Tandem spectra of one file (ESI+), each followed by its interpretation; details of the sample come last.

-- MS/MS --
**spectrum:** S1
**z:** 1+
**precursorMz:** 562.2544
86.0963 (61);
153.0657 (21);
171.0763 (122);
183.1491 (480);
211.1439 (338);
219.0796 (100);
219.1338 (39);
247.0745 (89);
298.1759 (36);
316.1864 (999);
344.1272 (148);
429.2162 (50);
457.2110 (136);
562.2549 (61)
Likely formula C23H39N5O9S ([M+H]+, ion C23H40N5O9S+). Class: Polypeptides. Retention 303 s.
Fragment ions: 86.0963: C5H12N+; 171.0763: C7H11N2O3+; 183.1491: C10H19N2O+; 211.1439: C11H19N2O2+; 316.1864: C14H26N3O5+; 344.1272: C14H22N3O5S+; 429.2162: C19H33N4O5S+; 457.2110: C20H33N4O6S+; 562.2549: precursor
Structure candidates for C23H39N5O9S [M+H]+, most likely first: CCC(C)C(NC(=O)C1CCCN1C(=O)C(CCSC)NC(=O)C(N)CC(=O)O)C(=O)NC(CO)C(=O)O (in silico), p=11%; CSCCC(NC(=O)C(N)CC(=O)O)C(=O)N1CCCC1C(=O)NC(CC(C)C)C(=O)NC(CO)C(=O)O (in silico), p=6%; other, p=83%

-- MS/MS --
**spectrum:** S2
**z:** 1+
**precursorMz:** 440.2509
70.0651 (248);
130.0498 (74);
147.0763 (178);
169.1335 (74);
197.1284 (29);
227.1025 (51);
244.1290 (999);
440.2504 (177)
Likely formula C20H33N5O6 ([M+H]+, ion C20H34N5O6+). Class: Polypeptides. Retention 331 s.
Fragment ions: 70.0651: C4H8N+; 130.0498: C5H8NO3+; 147.0763: C5H11N2O3+; 169.1335: C9H17N2O+; 227.1025: C10H15N2O4+; 244.1290: C10H18N3O4+; 440.2504: precursor
Structure candidates for C20H33N5O6 [M+H]+, most likely first: CC(C)C(NC(=O)C1CCCN1)C(=O)N1CCCC1C(=O)NC(CCC(N)=O)C(=O)O (in silico), p=22%; other, p=78%

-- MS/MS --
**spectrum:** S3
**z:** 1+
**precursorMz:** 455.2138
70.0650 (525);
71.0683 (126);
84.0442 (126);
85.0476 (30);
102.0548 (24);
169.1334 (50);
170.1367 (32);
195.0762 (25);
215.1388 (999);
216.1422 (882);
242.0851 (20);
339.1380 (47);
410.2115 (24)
Likely formula C20H30N4O8 ([M+H]+, ion C20H31N4O8+). Class: Polypeptides. Retention 309 s.
Fragment ions: 70.0650: C4H8N+; 84.0442: C4H6NO+; 169.1334: C9H17N2O+; 215.1388: C10H19N2O3+
Structure candidates, most likely first: CC(C)C(NC(=O)C1CCCN1C(=O)C(CCC(=O)O)NC(=O)C1CCC(=O)N1)C(=O)O as [M+H]+ (in silico), p=14%; CC(C)C(NC(=O)C1CCCN1C(=O)C(CCC(=O)O)NC(=O)C(N)CCC(=O)O)C(=O)O as [M+H-H2O]+ (in silico), p=6%; other, p=80%

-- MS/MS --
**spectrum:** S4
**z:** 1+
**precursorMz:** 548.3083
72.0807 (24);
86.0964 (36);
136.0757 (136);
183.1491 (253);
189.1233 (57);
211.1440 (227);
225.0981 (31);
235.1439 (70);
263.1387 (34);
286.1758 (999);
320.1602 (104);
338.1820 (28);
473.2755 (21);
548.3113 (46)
Likely formula C27H41N5O7 ([M+H]+, ion C27H42N5O7+). Class: Polypeptides. Retention 313 s.
Fragment ions: 136.0757: C8H10NO+; 183.1491: C10H19N2O+; 189.1233: C8H17N2O3+; 211.1440: C11H19N2O2+; 235.1439: C13H19N2O2+; 286.1758: C13H24N3O4+; 320.1602: C16H22N3O4+; 548.3113: precursor
Structure candidates for C27H41N5O7 [M+H]+, most likely first: CC(C)CC(NC(=O)C1CCCN1C(=O)C(NC(=O)C(N)Cc1ccc(O)cc1)C(C)C)C(=O)NCC(=O)O (in silico), p=6%; CCC(C)C(NC(=O)C1CCCN1C(=O)C(NC(=O)C(N)Cc1ccc(O)cc1)C(C)C)C(=O)NCC(=O)O (in silico), p=5%; other, p=89%

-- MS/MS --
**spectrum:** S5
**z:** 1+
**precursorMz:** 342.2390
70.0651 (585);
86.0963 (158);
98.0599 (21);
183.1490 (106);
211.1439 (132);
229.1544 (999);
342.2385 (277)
C17H31N3O4, seen as [M+H]+. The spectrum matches diprotin A, CCC(C)C(N)C(=O)N1CCCC1C(=O)NC(C(=O)O)C(C)CC (MSI level 2). Stereochemistry is not determined. Retention 308 s.
Fragment ions: 70.0651: C4H8N+; 86.0963: C5H12N+; 98.0599: C5H8NO+; 183.1490: C10H19N2O+; 211.1439: C11H19N2O2+; 229.1544: C11H21N2O3+; 342.2385: precursor

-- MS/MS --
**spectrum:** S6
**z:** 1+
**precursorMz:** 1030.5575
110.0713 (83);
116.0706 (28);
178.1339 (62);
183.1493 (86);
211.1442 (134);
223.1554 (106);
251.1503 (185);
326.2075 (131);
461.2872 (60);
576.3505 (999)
Unassigned. Retention 310 s.

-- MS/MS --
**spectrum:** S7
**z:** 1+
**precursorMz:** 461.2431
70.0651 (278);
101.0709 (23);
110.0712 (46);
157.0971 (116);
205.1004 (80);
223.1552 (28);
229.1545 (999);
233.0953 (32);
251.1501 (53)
Composition C20H37N4O6S+; not identified further. Class: Carboxylic acids and derivatives. Retention 315 s.
Fragment ions: 70.0651: C4H8N+; 110.0712: C5H8N3+; 157.0971: C7H13N2O2+; 229.1545: C11H21N2O3+; 251.1501: C12H19N4O2+

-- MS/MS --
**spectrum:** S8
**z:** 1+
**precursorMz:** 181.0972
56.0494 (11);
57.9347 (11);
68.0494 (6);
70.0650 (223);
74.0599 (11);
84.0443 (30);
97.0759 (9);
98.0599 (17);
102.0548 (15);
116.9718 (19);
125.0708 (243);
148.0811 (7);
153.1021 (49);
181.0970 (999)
Composition C9H13N2O2+; not identified further. Retention 318 s.
Fragment ions: 56.0494: C3H6N+; 70.0650: C4H8N+; 74.0599: C3H8NO+; 84.0443: C4H6NO+ (C5H7NO lost); 98.0599: C5H8NO+ (C4H5NO lost); 102.0548: C4H8NO2+ (C5H5N lost); 125.0708: C6H9N2O+ (C3H4O lost); 153.1021: C8H13N2O+ (CO lost); 181.0970: precursor
Structure candidates for C9H12N2O2 [M+H]+, most likely first: CC=C1NC(=O)C2CCCN2C1=O, p=18%; other, p=82%

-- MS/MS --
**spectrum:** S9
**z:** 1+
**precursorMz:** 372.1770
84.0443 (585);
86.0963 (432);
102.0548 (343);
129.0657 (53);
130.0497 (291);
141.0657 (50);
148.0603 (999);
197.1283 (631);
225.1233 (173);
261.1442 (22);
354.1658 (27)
Likely formula C16H25N3O7 ([M+H]+, ion C16H26N3O7+). Class: Polypeptides. Retention 325 s.
Fragment ions: 84.0443: C4H6NO+; 86.0963: C5H12N+; 102.0548: C4H8NO2+; 129.0657: C5H9N2O2+; 130.0497: C5H8NO3+; 141.0657: C6H9N2O2+; 197.1283: C10H17N2O2+; 225.1233: C11H17N2O3+
Structure candidates, most likely first: CC(C)CC(NC(=O)C1CCC(=O)N1)C(=O)NC(CCC(=O)O)C(=O)O as [M+H]+ (in silico), p=15%; Glu-Leu-Glu, CC(C)CC(NC(=O)C(N)CCC(=O)O)C(=O)NC(CCC(=O)O)C(=O)O as [M+H-H2O]+, p=10%; other, p=75%

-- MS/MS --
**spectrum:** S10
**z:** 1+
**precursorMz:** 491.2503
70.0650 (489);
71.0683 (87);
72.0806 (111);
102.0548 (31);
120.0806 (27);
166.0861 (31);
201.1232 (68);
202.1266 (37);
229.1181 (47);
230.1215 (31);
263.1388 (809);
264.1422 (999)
Composition C24H35N4O7+; not identified further. Class: Carboxylic acids and derivatives. Retention 319 s.
Fragment ions: 70.0650: C4H8N+; 72.0806: C4H10N+; 201.1232: C9H17N2O3+; 229.1181: C10H17N2O4+; 263.1388: C14H19N2O3+

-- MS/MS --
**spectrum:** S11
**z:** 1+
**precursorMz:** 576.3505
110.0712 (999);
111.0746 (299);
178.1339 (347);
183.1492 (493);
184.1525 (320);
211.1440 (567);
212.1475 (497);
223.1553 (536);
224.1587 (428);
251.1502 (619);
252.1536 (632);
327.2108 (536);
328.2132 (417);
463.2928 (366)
Likely formula C28H45N7O6 ([M+H]+, ion C28H46N7O6+). Retention 308 s.
Fragment ions: 110.0712: C5H8N3+; 178.1339: C10H16N3+; 183.1492: C10H19N2O+; 211.1440: C11H19N2O2+; 223.1553: C11H19N4O+; 251.1502: C12H19N4O2+; 328.2132: C18H26N5O+
Structure candidates for C28H45N7O6 [M+H]+, most likely first: CC(C)CC(NC(=O)C1CCCN1C(=O)C(CC(C)C)NC(=O)C(N)Cc1cnc[nH]1)C(=O)N1CCCC1C(=O)O, p=7%; CC(C)CC(N)C(=O)NC(Cc1cnc[nH]1)C(=O)N1CCCC1C(=O)NC(CC(C)C)C(=O)N1CCCC1C(=O)O (in silico), p=3%; other, p=90%

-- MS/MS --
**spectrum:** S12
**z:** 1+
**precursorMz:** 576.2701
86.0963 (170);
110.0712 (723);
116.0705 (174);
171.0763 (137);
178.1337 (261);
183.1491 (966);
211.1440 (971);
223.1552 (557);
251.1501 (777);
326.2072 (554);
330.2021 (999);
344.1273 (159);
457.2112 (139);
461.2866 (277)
Likely formula C24H41N5O9S ([M+H]+, ion C24H42N5O9S+). Retention 317 s.
Fragment ions: 86.0963: C5H12N+; 110.0712: C5H8N3+; 116.0705: C5H10NO2+; 171.0763: C7H11N2O3+; 178.1337: C10H16N3+; 183.1491: C10H19N2O+; 211.1440: C11H19N2O2+; 223.1552: C11H19N4O+; 251.1501: C12H19N4O2+; 326.2072: C16H28N3O4+; 330.2021: C15H28N3O5+; 344.1273: C14H22N3O5S+; 457.2112: C20H33N4O6S+; 461.2866: C22H41N2O8+

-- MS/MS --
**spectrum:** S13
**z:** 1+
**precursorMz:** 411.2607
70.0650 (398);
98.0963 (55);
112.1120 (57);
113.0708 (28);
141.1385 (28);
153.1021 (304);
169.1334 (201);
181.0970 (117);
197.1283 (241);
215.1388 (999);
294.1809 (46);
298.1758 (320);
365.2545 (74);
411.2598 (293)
Likely formula C20H34N4O5 ([M+H]+, ion C20H35N4O5+). Class: Polypeptides. Retention 325 s.
Fragment ions: 70.0650: C4H8N+; 98.0963: C6H12N+; 112.1120: C7H14N+; 153.1021: C8H13N2O+; 169.1334: C9H17N2O+; 181.0970: C9H13N2O2+; 197.1283: C10H17N2O2+; 215.1388: C10H19N2O3+; 294.1809: C15H24N3O3+; 298.1758: C14H24N3O4+; 365.2545: C19H33N4O3+ (CH2O2 lost); 411.2598: precursor

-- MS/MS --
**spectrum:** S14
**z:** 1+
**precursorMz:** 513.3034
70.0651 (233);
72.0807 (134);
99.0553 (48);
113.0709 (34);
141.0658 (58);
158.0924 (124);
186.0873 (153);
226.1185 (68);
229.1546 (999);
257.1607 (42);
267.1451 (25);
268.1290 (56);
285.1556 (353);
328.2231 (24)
Likely formula C23H40N6O7 ([M+H]+, ion C23H41N6O7+). Retention 310 s.
Fragment ions: 70.0651: C4H8N+; 72.0807: C4H10N+; 99.0553: C4H7N2O+; 141.0658: C6H9N2O2+; 158.0924: C6H12N3O2+; 186.0873: C7H12N3O3+; 226.1185: C10H16N3O3+; 229.1546: C11H21N2O3+; 257.1607: C11H21N4O3+; 268.1290: C12H18N3O4+; 285.1556: C12H21N4O4+
Structure candidates for C23H40N6O7 [M+H]+, most likely first: CCC(C)C(NC(=O)C1CCCN1C(=O)C(NC(=O)C(C)NC(=O)C(N)CC(N)=O)C(C)C)C(=O)O (in silico), p=10%; CC(C)CC(NC(=O)C1CCCN1C(=O)C(NC(=O)C(C)NC(=O)C(N)CC(N)=O)C(C)C)C(=O)O (in silico), p=4%; other, p=86%

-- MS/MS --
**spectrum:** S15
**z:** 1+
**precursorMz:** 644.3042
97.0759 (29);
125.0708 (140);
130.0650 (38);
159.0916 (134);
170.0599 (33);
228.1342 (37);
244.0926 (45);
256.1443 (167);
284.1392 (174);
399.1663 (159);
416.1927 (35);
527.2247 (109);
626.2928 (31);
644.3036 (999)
Likely formula C30H41N7O9 ([M+H]+, ion C30H42N7O9+). Class: Polypeptides. Retention 320 s.
Fragment ions: 97.0759: C5H9N2+; 125.0708: C6H9N2O+; 130.0650: C9H8N+; 159.0916: C10H11N2+; 170.0599: C11H8NO+; 228.1342: C10H18N3O3+; 244.0926: C9H14N3O5+; 256.1443: C15H18N3O+; 284.1392: C16H18N3O2+; 399.1663: C20H23N4O5+; 416.1927: C20H26N5O5+; 527.2247: C25H31N6O7+; 626.2928: C30H40N7O8+ (H2O lost); 644.3036: precursor
Structure candidates for C30H41N7O9 [M+H]+, most likely first: CC(C)C(NC(=O)C(CCC(N)=O)NC(=O)C(CC(=O)O)NC(=O)C(Cc1c[nH]c2ccccc12)NC(=O)C1CCCN1)C(=O)O (in silico), p=20%; other, p=80%

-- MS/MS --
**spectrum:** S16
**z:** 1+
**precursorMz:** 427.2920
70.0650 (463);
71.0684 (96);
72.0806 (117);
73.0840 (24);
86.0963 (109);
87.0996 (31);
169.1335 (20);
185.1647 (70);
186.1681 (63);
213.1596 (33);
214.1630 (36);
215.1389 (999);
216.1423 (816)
Likely formula C21H38N4O5 ([M+H]+, ion C21H39N4O5+). Retention 330 s.
Fragment ions: 70.0650: C4H8N+; 72.0806: C4H10N+; 86.0963: C5H12N+; 185.1647: C10H21N2O+; 215.1389: C10H19N2O3+
Structure candidates for C21H38N4O5 [M+H]+, most likely first: CC(C)CC(NC(=O)C(N)C(C)C)C(=O)N1CCCC1C(=O)NC(C(=O)O)C(C)C, p=15%; CCC(C)C(NC(=O)C(N)C(C)C)C(=O)N1CCCC1C(=O)NC(C(=O)O)C(C)C (in silico), p=7%; other, p=78%

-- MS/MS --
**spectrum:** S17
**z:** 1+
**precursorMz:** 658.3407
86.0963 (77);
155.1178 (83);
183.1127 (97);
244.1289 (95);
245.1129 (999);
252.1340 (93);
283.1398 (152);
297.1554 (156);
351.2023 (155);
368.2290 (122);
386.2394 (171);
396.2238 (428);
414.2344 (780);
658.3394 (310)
Likely formula C28H47N7O11 ([M+H]+, ion C28H48N7O11+). Retention 318 s.
Fragment ions: 86.0963: C5H12N+; 155.1178: C8H15N2O+; 183.1127: C9H15N2O2+; 244.1289: C10H18N3O4+; 245.1129: C10H17N2O5+; 252.1340: C12H18N3O3+; 283.1398: C12H19N4O4+; 297.1554: C13H21N4O4+; 351.2023: C17H27N4O4+; 368.2290: C17H30N5O4+; 386.2394: C17H32N5O5+; 396.2238: C18H30N5O5+; 414.2344: C18H32N5O6+; 658.3394: precursor

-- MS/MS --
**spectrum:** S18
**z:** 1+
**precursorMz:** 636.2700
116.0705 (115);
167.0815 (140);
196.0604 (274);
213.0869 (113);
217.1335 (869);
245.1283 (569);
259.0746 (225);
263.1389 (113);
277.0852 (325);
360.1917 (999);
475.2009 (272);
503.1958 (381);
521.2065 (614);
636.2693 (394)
Likely formula C29H41N5O9S ([M+H]+, ion C29H42N5O9S+). Retention 325 s.
Fragment ions: 116.0705: C5H10NO2+; 167.0815: C8H11N2O2+; 196.0604: C9H10NO4+; 213.0869: C9H13N2O4+; 217.1335: C13H17N2O+; 245.1283: C14H17N2O2+; 263.1389: C14H19N2O3+; 475.2009: C23H31N4O5S+; 503.1958: C24H31N4O6S+; 521.2065: C24H33N4O7S+; 636.2693: precursor
Structure candidates for C29H41N5O9S [M+H]+, most likely first: CS(=O)CCC(NC(=O)C(N)CCC(=O)O)C(=O)N1CCCC1C(=O)NC(Cc1ccccc1)C(=O)N1CCCC1C(=O)O (in silico), p=22%; other, p=78%

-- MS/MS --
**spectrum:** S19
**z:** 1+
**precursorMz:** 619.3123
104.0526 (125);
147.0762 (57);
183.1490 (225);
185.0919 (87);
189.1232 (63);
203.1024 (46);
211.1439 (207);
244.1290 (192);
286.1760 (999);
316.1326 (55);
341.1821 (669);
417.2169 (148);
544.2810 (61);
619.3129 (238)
Likely formula C26H46N6O9S ([M+H]+, ion C26H47N6O9S+). Class: Polypeptides. Retention 316 s.
Fragment ions: 104.0526: C4H10NS+; 147.0762: C5H11N2O3+; 183.1490: C10H19N2O+; 185.0919: C8H13N2O3+; 189.1232: C8H17N2O3+; 203.1024: C8H15N2O4+; 211.1439: C11H19N2O2+; 244.1290: C10H18N3O4+; 286.1760: C13H24N3O4+; 341.1821: C15H25N4O5+; 417.2169: C18H33N4O5S+; 619.3129: precursor

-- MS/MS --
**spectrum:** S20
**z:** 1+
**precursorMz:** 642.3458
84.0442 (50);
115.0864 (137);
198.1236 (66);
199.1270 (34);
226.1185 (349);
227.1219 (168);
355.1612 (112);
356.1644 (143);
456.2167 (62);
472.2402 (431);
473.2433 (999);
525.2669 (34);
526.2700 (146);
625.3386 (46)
Likely formula C28H47N7O10 ([M+H]+, ion C28H48N7O10+). Retention 306 s.
Fragment ions: 84.0442: C4H6NO+; 115.0864: C5H11N2O+; 198.1236: C9H16N3O2+; 226.1185: C10H16N3O3+; 355.1612: C15H23N4O6+; 472.2402: C20H34N5O8+

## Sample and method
Organism or sample type: Escherichia coli
Instrument: Orbitrap Fusion Lumos
Preparation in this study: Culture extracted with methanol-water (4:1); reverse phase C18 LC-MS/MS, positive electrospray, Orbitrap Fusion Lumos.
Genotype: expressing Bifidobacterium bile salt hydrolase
Extract: methanol-water (4:1)
Method: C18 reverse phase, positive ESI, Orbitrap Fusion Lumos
Bile acid set: unconjugated (CD)
Material: bacterial culture
Strain: BL21(DE3)
Treatment: untreated
Title: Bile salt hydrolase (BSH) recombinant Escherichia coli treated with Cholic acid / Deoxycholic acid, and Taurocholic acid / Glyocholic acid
